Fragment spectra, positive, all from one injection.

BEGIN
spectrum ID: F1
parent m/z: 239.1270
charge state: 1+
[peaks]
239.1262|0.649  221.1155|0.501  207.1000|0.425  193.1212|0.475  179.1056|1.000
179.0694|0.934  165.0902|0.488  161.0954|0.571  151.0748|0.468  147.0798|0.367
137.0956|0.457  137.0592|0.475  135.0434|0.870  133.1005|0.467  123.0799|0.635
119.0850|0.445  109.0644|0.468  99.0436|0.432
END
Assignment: Composition C13H19O4+; not identified further. Retention time: 359 s.
Fragment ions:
- 99.0436 = C5H7O2+
- 109.0644 = C7H9O+
- 119.0850 = C9H11+
- 123.0799 = C8H11O+
- 133.1005 = C10H13+
- 135.0434 = C8H7O2+
- 137.0592 = C8H9O2+
- 137.0956 = C9H13O+
- 147.0798 = C10H11O+ (C3H8O3 lost)
- 151.0748 = C9H11O2+ (C4H8O2 lost)
- 161.0954 = C11H13O+ (C2H6O3 lost)
- 165.0902 = C10H13O2+ (C3H6O2 lost)
- 179.0694 = C10H11O3+ (C3H8O lost)
- 179.1056 = C11H15O2+ (C2H4O2 lost)
- 193.1212 = C12H17O2+ (CH2O2 lost)
- 207.1000 = C12H15O3+ (CH4O lost)
- 239.1262 = precursor

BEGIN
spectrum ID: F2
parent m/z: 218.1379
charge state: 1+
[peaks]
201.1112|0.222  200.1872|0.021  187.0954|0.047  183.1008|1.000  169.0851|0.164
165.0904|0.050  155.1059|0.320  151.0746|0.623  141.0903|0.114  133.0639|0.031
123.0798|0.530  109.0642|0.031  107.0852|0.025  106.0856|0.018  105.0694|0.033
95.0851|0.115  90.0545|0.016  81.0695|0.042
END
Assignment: Ion C10H20NO4+, likely [M+NH4]+ of C10H16O4; structure open. Retention time: 359 s.
Chance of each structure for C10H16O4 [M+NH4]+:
- methyl 5-(5-oxooxolan-2-yl)pentanoate, COC(=O)CCCCC1CCC(=O)O1 0.08
- methyl 4-[(3R,5R)-5-methyl-2-oxooxolan-3-yl]butanoate, COC(=O)CCCC1CC(C)OC1=O 0.07
- methyl 3-(2,2-dimethyl-5-oxooxolan-3-yl)propanoate, COC(=O)CCC1CC(=O)OC1(C)C 0.06
- none of these 0.79
Fragment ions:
- 81.0695 = C6H9+
- 95.0851 = C7H11+
- 123.0798 = C8H11O+ (C2H9NO3 lost)
- 141.0903 = C8H13O2+ (C2H7NO2 lost)
- 151.0746 = C9H11O2+ (CH9NO2 lost)
- 155.1059 = C9H15O2+ (CH5NO2 lost)
- 165.0904 = C10H13O2+ (2 H2O + NH3 lost)
- 169.0851 = C9H13O3+ (CH7NO lost)
- 183.1008 = C10H15O3+ (H2O + NH3 lost)
- 187.0954 = C9H15O4+ (CH5N lost)
- 201.1112 = C10H17O4+ (NH3 lost)

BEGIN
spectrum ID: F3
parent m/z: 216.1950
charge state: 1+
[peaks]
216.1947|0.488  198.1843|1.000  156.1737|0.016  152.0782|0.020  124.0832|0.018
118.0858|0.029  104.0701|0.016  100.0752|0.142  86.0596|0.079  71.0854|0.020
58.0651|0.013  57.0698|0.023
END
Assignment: Ion C12H26NO2+, likely [M+H]+ of C12H25NO2; structure open. Retention time: 362 s.
Fragment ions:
- 86.0596 = C4H8NO+
- 100.0752 = C5H10NO+
- 198.1843 = C12H24NO+ (H2O lost)
- 216.1947 = precursor

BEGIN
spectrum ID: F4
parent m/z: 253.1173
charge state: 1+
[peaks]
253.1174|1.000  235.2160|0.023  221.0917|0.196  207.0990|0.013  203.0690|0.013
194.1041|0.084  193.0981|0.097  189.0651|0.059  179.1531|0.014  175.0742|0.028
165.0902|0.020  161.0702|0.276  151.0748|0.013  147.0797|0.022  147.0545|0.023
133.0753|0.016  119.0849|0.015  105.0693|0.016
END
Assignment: Ion C12H17N2O4+, likely [M+H]+ of C12H16N2O4; structure open. Retention time: 362 s.
Fragment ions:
- 105.0693 = C8H9+
- 119.0849 = C9H11+
- 133.0753 = C8H9N2+
- 147.0545 = C8H7N2O+
- 147.0797 = C10H11O+
- 151.0748 = C9H11O2+
- 161.0702 = C9H9N2O+ (C3H8O3 lost)
- 165.0902 = C10H13O2+ (C2H4N2O2 lost)
- 175.0742 = C11H11O2+ (CH6N2O2 lost)
- 189.0651 = C10H9N2O2+ (C2H8O2 lost)
- 194.1041 = C10H14N2O2+•
- 221.0917 = C11H13N2O3+ (CH4O lost)
- 253.1174 = precursor

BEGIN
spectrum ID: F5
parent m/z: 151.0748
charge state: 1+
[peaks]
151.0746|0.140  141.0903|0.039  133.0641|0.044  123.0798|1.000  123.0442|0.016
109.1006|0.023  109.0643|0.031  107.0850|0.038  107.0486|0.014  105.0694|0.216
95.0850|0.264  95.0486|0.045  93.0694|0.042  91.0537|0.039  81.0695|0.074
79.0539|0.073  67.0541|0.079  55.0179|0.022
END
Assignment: Composition C9H11O2+; not identified further. Retention time: 363 s.
Fragment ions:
- 67.0541 = C5H7+ (C4H4O2 lost)
- 79.0539 = C6H7+ (C3H4O2 lost)
- 81.0695 = C6H9+ (C3H2O2 lost)
- 93.0694 = C7H9+ (C2H2O2 lost)
- 95.0486 = C6H7O+ (C3H4O lost)
- 95.0850 = C7H11+ (C2O2 lost)
- 105.0694 = C8H9+ (CH2O2 lost)
- 123.0798 = C8H11O+ (CO lost)
- 133.0641 = C9H9O+ (H2O lost)
- 151.0746 = precursor

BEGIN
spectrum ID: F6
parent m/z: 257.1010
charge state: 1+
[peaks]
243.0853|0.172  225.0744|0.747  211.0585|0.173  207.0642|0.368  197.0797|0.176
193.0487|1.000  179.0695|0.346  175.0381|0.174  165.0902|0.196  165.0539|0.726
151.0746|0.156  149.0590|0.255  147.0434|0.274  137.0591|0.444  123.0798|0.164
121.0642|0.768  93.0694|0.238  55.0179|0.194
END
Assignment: Ion C12H17O6+, likely [M+H]+ of C12H16O6; structure open. Retention time: 363 s.
Fragment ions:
- 55.0179 = C3H3O+
- 93.0694 = C7H9+
- 121.0642 = C8H9O+
- 123.0798 = C8H11O+
- 137.0591 = C8H9O2+
- 147.0434 = C9H7O2+
- 149.0590 = C9H9O2+
- 151.0746 = C9H11O2+
- 165.0539 = C9H9O3+ (C3H8O3 lost)
- 165.0902 = C10H13O2+ (C2H4O4 lost)
- 175.0381 = C10H7O3+ (C2H10O3 lost)
- 179.0695 = C10H11O3+ (C2H6O3 lost)
- 193.0487 = C10H9O4+ (C2H8O2 lost)
- 197.0797 = C10H13O4+ (C2H4O2 lost)
- 207.0642 = C11H11O4+ (CH6O2 lost)
- 225.0744 = C11H13O5+ (CH4O lost)
- 243.0853 = C11H15O6+ (CH2 lost)

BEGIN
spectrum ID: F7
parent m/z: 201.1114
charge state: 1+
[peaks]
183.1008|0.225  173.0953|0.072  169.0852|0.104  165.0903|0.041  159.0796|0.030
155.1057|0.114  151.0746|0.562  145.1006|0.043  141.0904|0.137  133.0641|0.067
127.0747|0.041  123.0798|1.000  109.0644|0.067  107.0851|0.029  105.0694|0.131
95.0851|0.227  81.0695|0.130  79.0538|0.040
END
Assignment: Ion C10H17O4+, likely [M+H]+ of C10H16O4; structure open. Retention time: 364 s.
Fragment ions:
- 79.0538 = C6H7+
- 81.0695 = C6H9+
- 95.0851 = C7H11+
- 105.0694 = C8H9+ (C2H8O4 lost)
- 109.0644 = C7H9O+ (C3H8O3 lost)
- 123.0798 = C8H11O+ (C2H6O3 lost)
- 127.0747 = C7H11O2+ (C3H6O2 lost)
- 133.0641 = C9H9O+ (CH8O3 lost)
- 141.0904 = C8H13O2+ (C2H4O2 lost)
- 151.0746 = C9H11O2+ (CH6O2 lost)
- 155.1057 = C9H15O2+ (CH2O2 lost)
- 165.0903 = C10H13O2+ (2 H2O lost)
- 169.0852 = C9H13O3+ (CH4O lost)
- 183.1008 = C10H15O3+ (H2O lost)

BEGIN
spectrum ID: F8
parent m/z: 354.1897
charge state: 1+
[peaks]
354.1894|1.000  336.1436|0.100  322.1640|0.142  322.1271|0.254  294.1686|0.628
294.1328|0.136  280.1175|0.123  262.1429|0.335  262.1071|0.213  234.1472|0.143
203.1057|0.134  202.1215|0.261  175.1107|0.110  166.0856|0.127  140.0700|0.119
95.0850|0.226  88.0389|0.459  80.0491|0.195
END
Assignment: Ion C18H28NO6+, likely [M+H]+ of C18H27NO6; structure open. Retention time: 364 s.
Chance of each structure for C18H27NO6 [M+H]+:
- COC(=O)CC1C(C(C)=CC=CC(C)C(=O)OC)CNC1C(=O)OC (in silico) 0.14
- none of these 0.86
Fragment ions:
- 80.0491 = C5H6N+
- 88.0389 = C3H6NO2+
- 95.0850 = C7H11+
- 140.0700 = C7H10NO2+
- 166.0856 = C9H12NO2+
- 175.1107 = C12H15O+
- 202.1215 = C13H16NO+
- 203.1057 = C13H15O2+
- 234.1472 = C14H20NO2+
- 262.1429 = C15H20NO3+ (C3H8O3 lost)
- 280.1175 = C14H18NO5+ (C4H10O lost)
- 294.1328 = C15H20NO5+ (C3H8O lost)
- 294.1686 = C16H24NO4+ (C2H4O2 lost)
- 322.1640 = C17H24NO5+ (CH4O lost)
- 354.1894 = precursor

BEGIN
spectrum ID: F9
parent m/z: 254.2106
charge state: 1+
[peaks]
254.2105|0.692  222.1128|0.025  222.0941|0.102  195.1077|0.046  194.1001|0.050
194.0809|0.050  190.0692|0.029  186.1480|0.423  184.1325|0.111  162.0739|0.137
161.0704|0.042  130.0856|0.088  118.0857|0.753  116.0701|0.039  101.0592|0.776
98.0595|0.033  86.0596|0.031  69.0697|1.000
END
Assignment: Composition C15H28NO2+; not identified further. Retention time: 365 s.
Fragment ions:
- 69.0697 = C5H9+
- 101.0592 = C5H9O2+
- 118.0857 = C5H12NO2+
- 130.0856 = C6H12NO2+
- 184.1325 = C10H18NO2+ (C5H10 lost)
- 186.1480 = C10H20NO2+ (C5H8 lost)
- 254.2105 = precursor

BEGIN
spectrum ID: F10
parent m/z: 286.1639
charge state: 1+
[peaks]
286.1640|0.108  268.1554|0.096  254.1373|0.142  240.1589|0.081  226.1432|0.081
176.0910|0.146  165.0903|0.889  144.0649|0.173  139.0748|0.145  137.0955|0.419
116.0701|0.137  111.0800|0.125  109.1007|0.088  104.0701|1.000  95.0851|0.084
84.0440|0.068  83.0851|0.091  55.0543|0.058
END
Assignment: Composition C14H24NO5+; not identified further. Retention time: 366 s.
Fragment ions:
- 55.0543 = C4H7+
- 83.0851 = C6H11+
- 84.0440 = C4H6NO+
- 95.0851 = C7H11+
- 104.0701 = C4H10NO2+
- 109.1007 = C8H13+
- 111.0800 = C7H11O+
- 116.0701 = C5H10NO2+
- 137.0955 = C9H13O+
- 139.0748 = C8H11O2+
- 144.0649 = C6H10NO3+
- 165.0903 = C10H13O2+
- 176.0910 = C7H14NO4+
- 226.1432 = C12H20NO3+ (C2H4O2 lost)
- 240.1589 = C13H22NO3+ (CH2O2 lost)
- 254.1373 = C13H20NO4+ (CH4O lost)
- 286.1640 = precursor

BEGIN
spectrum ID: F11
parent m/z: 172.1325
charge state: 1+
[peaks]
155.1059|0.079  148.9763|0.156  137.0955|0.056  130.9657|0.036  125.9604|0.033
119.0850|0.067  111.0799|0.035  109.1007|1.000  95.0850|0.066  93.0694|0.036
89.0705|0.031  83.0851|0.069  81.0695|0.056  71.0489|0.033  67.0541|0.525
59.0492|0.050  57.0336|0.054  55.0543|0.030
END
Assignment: Ion C9H18NO2+, likely [M+NH4]+ of C9H14O2; structure open. Retention time: 366 s.
Fragment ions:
- 57.0336 = C3H5O+
- 59.0492 = C3H7O+
- 67.0541 = C5H7+
- 81.0695 = C6H9+ (C3H9NO2 lost)
- 83.0851 = C6H11+ (C3H7NO2 lost)
- 95.0850 = C7H11+ (C2H7NO2 lost)
- 109.1007 = C8H13+ (CH5NO2 lost)
- 119.0850 = C9H11+ (2 H2O + NH3 lost)
- 137.0955 = C9H13O+ (H2O + NH3 lost)
- 155.1059 = C9H15O2+ (NH3 lost)

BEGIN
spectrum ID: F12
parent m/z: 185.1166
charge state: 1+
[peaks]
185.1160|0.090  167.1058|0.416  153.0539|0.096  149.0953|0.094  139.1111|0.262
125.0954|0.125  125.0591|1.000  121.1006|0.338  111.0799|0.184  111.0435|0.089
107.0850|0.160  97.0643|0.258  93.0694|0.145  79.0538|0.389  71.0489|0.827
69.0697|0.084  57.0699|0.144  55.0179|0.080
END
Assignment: Ion C10H17O3+, likely [M+H]+ of C10H16O3; structure open. Retention time: 369 s.
Fragment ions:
- 55.0179 = C3H3O+
- 57.0699 = C4H9+
- 69.0697 = C5H9+
- 71.0489 = C4H7O+
- 79.0538 = C6H7+
- 93.0694 = C7H9+ (C3H8O3 lost)
- 97.0643 = C6H9O+ (C4H8O2 lost)
- 107.0850 = C8H11+ (C2H6O3 lost)
- 111.0435 = C6H7O2+ (C4H10O lost)
- 111.0799 = C7H11O+ (C3H6O2 lost)
- 121.1006 = C9H13+ (CH2O2 + H2O lost)
- 125.0591 = C7H9O2+ (C3H8O lost)
- 125.0954 = C8H13O+ (C2H4O2 lost)
- 139.1111 = C9H15O+ (CH2O2 lost)
- 149.0953 = C10H13O+ (2 H2O lost)
- 167.1058 = C10H15O2+ (H2O lost)
- 185.1160 = precursor

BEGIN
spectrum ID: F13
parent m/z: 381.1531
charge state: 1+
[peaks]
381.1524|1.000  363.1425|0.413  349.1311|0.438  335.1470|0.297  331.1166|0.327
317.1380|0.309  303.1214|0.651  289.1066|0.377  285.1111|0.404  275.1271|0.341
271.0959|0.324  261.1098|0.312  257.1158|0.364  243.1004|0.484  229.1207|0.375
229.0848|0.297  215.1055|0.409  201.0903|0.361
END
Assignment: Ion C19H25O8+, likely [M+H]+ of C19H24O8; structure open. Retention time: 370 s.
Fragment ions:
- 201.0903 = C13H13O2+
- 215.1055 = C14H15O2+
- 229.0848 = C14H13O3+
- 243.1004 = C15H15O3+
- 257.1158 = C16H17O3+
- 271.0959 = C16H15O4+
- 275.1271 = C16H19O4+
- 285.1111 = C17H17O4+ (C2H8O4 lost)
- 289.1066 = C16H17O5+ (C3H8O3 lost)
- 303.1214 = C17H19O5+ (C2H6O3 lost)
- 317.1380 = C18H21O5+ (CH2O2 + H2O lost)
- 331.1166 = C18H19O6+ (CH6O2 lost)
- 335.1470 = C18H23O6+ (CH2O2 lost)
- 363.1425 = C19H23O7+ (H2O lost)
- 381.1524 = precursor

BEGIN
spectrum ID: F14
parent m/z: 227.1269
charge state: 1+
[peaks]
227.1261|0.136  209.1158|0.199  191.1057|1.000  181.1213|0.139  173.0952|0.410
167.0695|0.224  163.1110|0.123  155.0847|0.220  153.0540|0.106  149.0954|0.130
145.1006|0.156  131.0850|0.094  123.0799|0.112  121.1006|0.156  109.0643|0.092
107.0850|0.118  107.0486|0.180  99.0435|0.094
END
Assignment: Ion C12H19O4+, likely [M+H]+ of C12H18O4; structure open. Retention time: 370 s.
Fragment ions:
- 99.0435 = C5H7O2+
- 107.0486 = C7H7O+
- 107.0850 = C8H11+
- 109.0643 = C7H9O+
- 121.1006 = C9H13+
- 123.0799 = C8H11O+
- 131.0850 = C10H11+ (C2H8O4 lost)
- 145.1006 = C11H13+ (CH6O4 lost)
- 149.0954 = C10H13O+ (C2H6O3 lost)
- 153.0540 = C8H9O3+ (C4H10O lost)
- 155.0847 = C12H11+ (H8O4 lost)
- 163.1110 = C11H15O+ (CH2O2 + H2O lost)
- 167.0695 = C9H11O3+ (C3H8O lost)
- 173.0952 = C12H13O+ (3 H2O lost)
- 181.1213 = C11H17O2+ (CH2O2 lost)
- 191.1057 = C12H15O2+ (2 H2O lost)
- 209.1158 = C12H17O3+ (H2O lost)
- 227.1261 = precursor

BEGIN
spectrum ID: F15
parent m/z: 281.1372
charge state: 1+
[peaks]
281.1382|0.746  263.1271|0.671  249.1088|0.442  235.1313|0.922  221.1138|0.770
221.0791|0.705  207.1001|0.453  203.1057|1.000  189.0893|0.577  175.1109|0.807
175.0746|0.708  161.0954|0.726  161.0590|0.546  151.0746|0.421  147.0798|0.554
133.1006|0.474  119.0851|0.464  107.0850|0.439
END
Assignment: Composition C15H21O5+; not identified further. Retention time: 371 s.
Fragment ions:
- 107.0850 = C8H11+
- 119.0851 = C9H11+
- 133.1006 = C10H13+
- 147.0798 = C10H11O+
- 151.0746 = C9H11O2+
- 161.0590 = C10H9O2+
- 161.0954 = C11H13O+
- 175.0746 = C11H11O2+
- 175.1109 = C12H15O+
- 203.1057 = C13H15O2+ (C2H6O3 lost)
- 207.1001 = C12H15O3+ (C3H6O2 lost)
- 235.1313 = C14H19O3+ (CH2O2 lost)
- 263.1271 = C15H19O4+ (H2O lost)
- 281.1382 = precursor

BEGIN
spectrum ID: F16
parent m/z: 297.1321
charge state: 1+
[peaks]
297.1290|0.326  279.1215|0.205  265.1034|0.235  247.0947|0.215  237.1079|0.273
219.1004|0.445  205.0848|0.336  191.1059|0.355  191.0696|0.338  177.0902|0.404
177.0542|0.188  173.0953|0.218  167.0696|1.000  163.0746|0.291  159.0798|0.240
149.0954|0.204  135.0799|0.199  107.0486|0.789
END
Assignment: Ion C15H21O6+, likely [M+H]+ of C15H20O6; structure open. Retention time: 372 s.
Fragment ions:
- 107.0486 = C7H7O+
- 135.0799 = C9H11O+
- 149.0954 = C10H13O+
- 159.0798 = C11H11O+
- 163.0746 = C10H11O2+
- 167.0696 = C9H11O3+
- 173.0953 = C12H13O+
- 177.0542 = C10H9O3+
- 177.0902 = C11H13O2+
- 191.0696 = C11H11O3+
- 191.1059 = C12H15O2+
- 205.0848 = C12H13O3+ (C3H8O3 lost)
- 219.1004 = C13H15O3+ (C2H6O3 lost)
- 279.1215 = C15H19O5+ (H2O lost)
- 297.1290 = precursor

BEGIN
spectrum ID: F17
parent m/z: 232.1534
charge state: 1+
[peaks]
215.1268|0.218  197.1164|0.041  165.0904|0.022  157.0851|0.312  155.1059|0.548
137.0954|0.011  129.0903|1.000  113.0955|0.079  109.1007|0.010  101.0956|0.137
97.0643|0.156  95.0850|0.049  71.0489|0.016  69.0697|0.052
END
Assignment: Ion C11H22NO4+, likely [M+NH4]+ of C11H18O4; structure open. Retention time: 376 s.
Fragment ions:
- 69.0697 = C5H9+
- 95.0850 = C7H11+
- 97.0643 = C6H9O+
- 101.0956 = C6H13O+
- 113.0955 = C7H13O+
- 129.0903 = C7H13O2+
- 155.1059 = C9H15O2+ (C2H7NO2 lost)
- 157.0851 = C8H13O3+ (C3H9NO lost)
- 197.1164 = C11H17O3+ (H2O + NH3 lost)
- 215.1268 = C11H19O4+ (NH3 lost)

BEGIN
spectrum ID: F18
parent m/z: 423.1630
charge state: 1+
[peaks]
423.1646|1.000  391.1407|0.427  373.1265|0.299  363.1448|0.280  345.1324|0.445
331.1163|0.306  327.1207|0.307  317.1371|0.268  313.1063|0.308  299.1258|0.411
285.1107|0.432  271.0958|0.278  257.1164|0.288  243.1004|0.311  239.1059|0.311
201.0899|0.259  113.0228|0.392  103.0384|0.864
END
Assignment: Ion C21H27O9+, likely [M+H]+ of C21H26O9; structure open. Retention time: 377 s.
Fragment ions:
- 103.0384 = C4H7O3+
- 113.0228 = C5H5O3+
- 201.0899 = C13H13O2+
- 239.1059 = C16H15O2+
- 243.1004 = C15H15O3+
- 257.1164 = C16H17O3+
- 271.0958 = C16H15O4+
- 285.1107 = C17H17O4+
- 313.1063 = C18H17O5+
- 317.1371 = C18H21O5+
- 327.1207 = C19H19O5+ (C2H8O4 lost)
- 331.1163 = C18H19O6+ (C3H8O3 lost)
- 345.1324 = C19H21O6+ (C2H6O3 lost)
- 373.1265 = C20H21O7+ (CH6O2 lost)
- 423.1646 = precursor

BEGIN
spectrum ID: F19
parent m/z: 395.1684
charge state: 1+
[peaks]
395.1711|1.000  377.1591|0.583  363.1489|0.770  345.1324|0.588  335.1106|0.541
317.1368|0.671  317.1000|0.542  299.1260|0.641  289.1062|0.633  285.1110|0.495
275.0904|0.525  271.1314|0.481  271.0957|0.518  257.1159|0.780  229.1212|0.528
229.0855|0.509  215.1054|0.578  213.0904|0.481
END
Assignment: Ion C20H27O8+, likely [M+H]+ of C20H26O8; structure open. Retention time: 377 s.
Fragment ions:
- 213.0904 = C14H13O2+
- 215.1054 = C14H15O2+
- 229.0855 = C14H13O3+
- 229.1212 = C15H17O2+
- 257.1159 = C16H17O3+
- 271.1314 = C17H19O3+
- 275.0904 = C15H15O5+
- 285.1110 = C17H17O4+
- 289.1062 = C16H17O5+
- 299.1260 = C18H19O4+ (C2H8O4 lost)
- 317.1000 = C17H17O6+ (C3H10O2 lost)
- 317.1368 = C18H21O5+ (C2H6O3 lost)
- 335.1106 = C17H19O7+ (C3H8O lost)
- 345.1324 = C19H21O6+ (CH6O2 lost)
- 377.1591 = C20H25O7+ (H2O lost)
- 395.1711 = precursor

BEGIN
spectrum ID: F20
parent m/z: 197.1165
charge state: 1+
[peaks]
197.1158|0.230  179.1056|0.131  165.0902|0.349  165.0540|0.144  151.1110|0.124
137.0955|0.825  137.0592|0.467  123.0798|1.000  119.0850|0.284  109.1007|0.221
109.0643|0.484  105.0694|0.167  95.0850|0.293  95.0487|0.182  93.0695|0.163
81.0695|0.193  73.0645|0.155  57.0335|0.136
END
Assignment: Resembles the [M+H]+ spectrum of Methyl jasmonate (CCC=CCC1C(=O)CCC1CC(=O)OC, m/z 225.1485); the precursor differs by -C2H4. Ion C11H17O3+, neutral C11H16O3. Treat the relationship as a lead only. Retention time: 378 s.
Fragment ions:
- 57.0335 = C3H5O+
- 81.0695 = C6H9+
- 93.0695 = C7H9+
- 95.0487 = C6H7O+
- 95.0850 = C7H11+
- 105.0694 = C8H9+ (C3H8O3 lost)
- 109.0643 = C7H9O+ (C4H8O2 lost)
- 109.1007 = C8H13+ (C3H4O3 lost)
- 119.0850 = C9H11+ (C2H6O3 lost)
- 123.0798 = C8H11O+ (C3H6O2 lost)
- 137.0592 = C8H9O2+ (C3H8O lost)
- 137.0955 = C9H13O+ (C2H4O2 lost)
- 151.1110 = C10H15O+ (CH2O2 lost)
- 165.0902 = C10H13O2+ (CH4O lost)
- 179.1056 = C11H15O2+ (H2O lost)
- 197.1158 = precursor

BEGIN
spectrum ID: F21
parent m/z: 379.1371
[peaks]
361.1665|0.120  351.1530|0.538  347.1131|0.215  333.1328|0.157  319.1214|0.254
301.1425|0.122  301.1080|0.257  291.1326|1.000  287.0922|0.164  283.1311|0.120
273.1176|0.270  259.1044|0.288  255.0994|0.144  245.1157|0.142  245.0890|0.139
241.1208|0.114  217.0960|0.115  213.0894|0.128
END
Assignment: No annotation. Retention time: 378 s.

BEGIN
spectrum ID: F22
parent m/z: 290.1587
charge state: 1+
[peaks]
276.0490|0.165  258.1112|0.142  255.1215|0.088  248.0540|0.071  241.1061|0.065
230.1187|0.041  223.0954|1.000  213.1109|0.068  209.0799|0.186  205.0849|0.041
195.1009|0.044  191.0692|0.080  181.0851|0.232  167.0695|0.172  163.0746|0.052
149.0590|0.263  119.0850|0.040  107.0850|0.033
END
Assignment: Ion C13H24NO6+, likely [M+NH4]+ of C13H20O6; structure open. Retention time: 381 s.
Fragment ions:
- 119.0850 = C9H11+
- 149.0590 = C9H9O2+
- 163.0746 = C10H11O2+
- 181.0851 = C10H13O3+
- 191.0692 = C11H11O3+ (C2H13NO3 lost)
- 195.1009 = C11H15O3+ (C2H9NO3 lost)
- 205.0849 = C12H13O3+ (CH11NO3 lost)
- 209.0799 = C11H13O4+ (C2H11NO2 lost)
- 213.1109 = C11H17O4+ (C2H7NO2 lost)
- 223.0954 = C12H15O4+ (CH9NO2 lost)
- 241.1061 = C12H17O5+ (CH7NO lost)
- 255.1215 = C13H19O5+ (H2O + NH3 lost)

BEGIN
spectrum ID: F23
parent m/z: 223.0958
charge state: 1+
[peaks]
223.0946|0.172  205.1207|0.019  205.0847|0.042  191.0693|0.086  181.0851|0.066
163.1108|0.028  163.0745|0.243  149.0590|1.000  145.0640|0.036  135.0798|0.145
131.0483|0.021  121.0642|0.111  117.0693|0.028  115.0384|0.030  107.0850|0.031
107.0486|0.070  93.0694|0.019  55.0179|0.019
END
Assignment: Composition C12H15O4+; not identified further. Retention time: 381 s.
Fragment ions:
- 107.0486 = C7H7O+
- 121.0642 = C8H9O+
- 135.0798 = C9H11O+ (C3H4O3 lost)
- 149.0590 = C9H9O2+ (C3H6O2 lost)
- 163.0745 = C10H11O2+ (C2H4O2 lost)
- 181.0851 = C10H13O3+ (C2H2O lost)
- 191.0693 = C11H11O3+ (CH4O lost)
- 205.0847 = C12H13O3+ (H2O lost)
- 223.0946 = precursor

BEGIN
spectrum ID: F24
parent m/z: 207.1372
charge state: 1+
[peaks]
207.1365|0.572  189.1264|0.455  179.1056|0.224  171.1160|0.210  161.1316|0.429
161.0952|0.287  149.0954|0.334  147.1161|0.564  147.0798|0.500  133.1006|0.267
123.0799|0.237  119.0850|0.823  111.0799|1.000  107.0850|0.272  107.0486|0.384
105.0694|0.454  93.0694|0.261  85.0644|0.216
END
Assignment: Composition C13H19O2+; not identified further. Retention time: 381 s.
Fragment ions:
- 85.0644 = C5H9O+
- 93.0694 = C7H9+
- 105.0694 = C8H9+
- 107.0486 = C7H7O+
- 107.0850 = C8H11+
- 111.0799 = C7H11O+ (C6H8O lost)
- 119.0850 = C9H11+ (C4H8O2 lost)
- 123.0799 = C8H11O+ (C5H8O lost)
- 133.1006 = C10H13+ (C3H6O2 lost)
- 147.0798 = C10H11O+ (C3H8O lost)
- 147.1161 = C11H15+ (C2H4O2 lost)
- 149.0954 = C10H13O+ (C3H6O lost)
- 161.0952 = C11H13O+ (C2H6O lost)
- 161.1316 = C12H17+ (CH2O2 lost)
- 171.1160 = C13H15+ (2 H2O lost)
- 179.1056 = C11H15O2+ (C2H4 lost)
- 189.1264 = C13H17O+ (H2O lost)
- 207.1365 = precursor

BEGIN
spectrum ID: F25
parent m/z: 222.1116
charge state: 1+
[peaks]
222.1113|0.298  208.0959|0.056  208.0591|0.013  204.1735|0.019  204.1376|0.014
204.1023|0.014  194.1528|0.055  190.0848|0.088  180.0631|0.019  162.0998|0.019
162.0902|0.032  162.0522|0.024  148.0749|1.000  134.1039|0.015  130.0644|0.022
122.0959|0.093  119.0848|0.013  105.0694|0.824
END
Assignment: Ion C12H16NO3+, likely [M+H]+ of C12H15NO3; structure open. Class: Fatty Acyls. Retention time: 381 s.
Chance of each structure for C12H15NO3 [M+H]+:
- methyl 3-oxo-3-(2-phenylethylamino)propanoate, COC(=O)CC(=O)NCCc1ccccc1 0.18
- O=C(O)CCC(=O)NCCc1ccccc1 0.04
- none of these 0.78
Fragment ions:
- 105.0694 = C8H9+
- 122.0959 = C8H12N+
- 148.0749 = C9H10NO+ (C3H6O2 lost)
- 190.0848 = C11H12NO2+ (CH4O lost)
- 208.0959 = C11H14NO3+ (CH2 lost)
- 222.1113 = precursor

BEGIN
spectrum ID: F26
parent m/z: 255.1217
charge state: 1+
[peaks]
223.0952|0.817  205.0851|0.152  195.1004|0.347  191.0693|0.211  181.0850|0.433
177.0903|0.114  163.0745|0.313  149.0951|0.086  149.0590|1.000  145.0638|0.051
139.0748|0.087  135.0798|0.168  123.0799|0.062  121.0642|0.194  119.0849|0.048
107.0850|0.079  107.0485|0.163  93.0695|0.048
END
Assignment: Ion C13H19O5+, likely [M+H]+ of C13H18O5; structure open. Retention time: 382 s.
Fragment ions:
- 93.0695 = C7H9+
- 107.0485 = C7H7O+
- 107.0850 = C8H11+
- 119.0849 = C9H11+
- 121.0642 = C8H9O+
- 123.0799 = C8H11O+
- 135.0798 = C9H11O+
- 139.0748 = C8H11O2+
- 145.0638 = C10H9O+
- 149.0590 = C9H9O2+
- 149.0951 = C10H13O+
- 163.0745 = C10H11O2+ (C3H8O3 lost)
- 177.0903 = C11H13O2+ (C2H6O3 lost)
- 181.0850 = C10H13O3+ (C3H6O2 lost)
- 191.0693 = C11H11O3+ (C2H8O2 lost)
- 195.1004 = C11H15O3+ (C2H4O2 lost)
- 205.0851 = C12H13O3+ (CH6O2 lost)
- 223.0952 = C12H15O4+ (CH4O lost)

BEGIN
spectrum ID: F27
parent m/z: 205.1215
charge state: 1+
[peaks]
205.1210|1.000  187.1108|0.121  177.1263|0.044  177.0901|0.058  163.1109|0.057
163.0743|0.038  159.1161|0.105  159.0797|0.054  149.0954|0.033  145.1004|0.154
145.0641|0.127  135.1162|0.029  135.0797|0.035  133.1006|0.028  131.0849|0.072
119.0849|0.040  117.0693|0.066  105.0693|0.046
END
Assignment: Composition C13H17O2+; not identified further. Retention time: 382 s.
Fragment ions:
- 105.0693 = C8H9+
- 117.0693 = C9H9+ (C4H8O2 lost)
- 119.0849 = C9H11+ (C4H6O2 lost)
- 131.0849 = C10H11+ (C3H6O2 lost)
- 133.1006 = C10H13+ (C3H4O2 lost)
- 135.0797 = C9H11O+ (C4H6O lost)
- 135.1162 = C10H15+ (C3H2O2 lost)
- 145.0641 = C10H9O+ (C3H8O lost)
- 145.1004 = C11H13+ (C2H4O2 lost)
- 149.0954 = C10H13O+ (C3H4O lost)
- 159.0797 = C11H11O+ (C2H6O lost)
- 159.1161 = C12H15+ (CH2O2 lost)
- 163.0743 = C10H11O2+ (C3H6 lost)
- 163.1109 = C11H15O+ (C2H2O lost)
- 177.0901 = C11H13O2+ (C2H4 lost)
- 177.1263 = C12H17O+ (CO lost)
- 187.1108 = C13H15O+ (H2O lost)
- 205.1210 = precursor

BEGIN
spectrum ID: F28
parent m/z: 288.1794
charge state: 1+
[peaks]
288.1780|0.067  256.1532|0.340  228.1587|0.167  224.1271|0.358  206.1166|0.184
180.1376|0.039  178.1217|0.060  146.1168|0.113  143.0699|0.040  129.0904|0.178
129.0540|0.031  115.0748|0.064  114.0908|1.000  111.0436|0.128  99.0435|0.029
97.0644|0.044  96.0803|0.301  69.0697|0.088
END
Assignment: Ion C14H26NO5+, likely [M+H]+ of C14H25NO5; structure open. Class: Fatty Acyls. Retention time: 385 s.
Chance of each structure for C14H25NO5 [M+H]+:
- COC(=O)CCCCCNC(=O)CCCCCC(=O)O (in silico) 0.10
- COC(=O)CCCCCNC(=O)CCCCC(=O)OC (in silico) 0.05
- none of these 0.85
Fragment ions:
- 69.0697 = C5H9+
- 96.0803 = C6H10N+
- 97.0644 = C6H9O+
- 111.0436 = C6H7O2+
- 114.0908 = C6H12NO+
- 115.0748 = C6H11O2+
- 129.0904 = C7H13O2+
- 146.1168 = C7H16NO2+
- 178.1217 = C11H16NO+
- 206.1166 = C12H16NO2+ (C2H10O3 lost)
- 224.1271 = C12H18NO3+ (C2H8O2 lost)
- 228.1587 = C12H22NO3+ (C2H4O2 lost)
- 256.1532 = C13H22NO4+ (CH4O lost)
- 288.1780 = precursor

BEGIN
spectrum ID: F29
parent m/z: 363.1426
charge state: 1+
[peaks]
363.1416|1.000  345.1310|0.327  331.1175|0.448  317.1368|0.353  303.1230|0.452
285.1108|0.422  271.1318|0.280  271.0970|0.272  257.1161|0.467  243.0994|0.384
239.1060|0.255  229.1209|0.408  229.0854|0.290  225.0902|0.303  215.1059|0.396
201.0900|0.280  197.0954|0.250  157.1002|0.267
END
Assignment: Composition C19H23O7+; not identified further. Retention time: 386 s.
Fragment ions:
- 157.1002 = C12H13+
- 197.0954 = C14H13O+
- 201.0900 = C13H13O2+
- 215.1059 = C14H15O2+
- 225.0902 = C15H13O2+
- 229.0854 = C14H13O3+
- 229.1209 = C15H17O2+
- 239.1060 = C16H15O2+
- 257.1161 = C16H17O3+
- 271.1318 = C17H19O3+ (C2H4O4 lost)
- 285.1108 = C17H17O4+ (C2H6O3 lost)
- 303.1230 = C17H19O5+ (C2H4O2 lost)
- 317.1368 = C18H21O5+ (CH2O2 lost)
- 331.1175 = C18H19O6+ (CH4O lost)
- 345.1310 = C19H21O6+ (H2O lost)
- 363.1416 = precursor

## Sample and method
Source given for the study: environmental samples
Material: algae extract 45% in marine DOM
Method: laboratory 16
Extract: PPL solid-phase extraction
Dataset: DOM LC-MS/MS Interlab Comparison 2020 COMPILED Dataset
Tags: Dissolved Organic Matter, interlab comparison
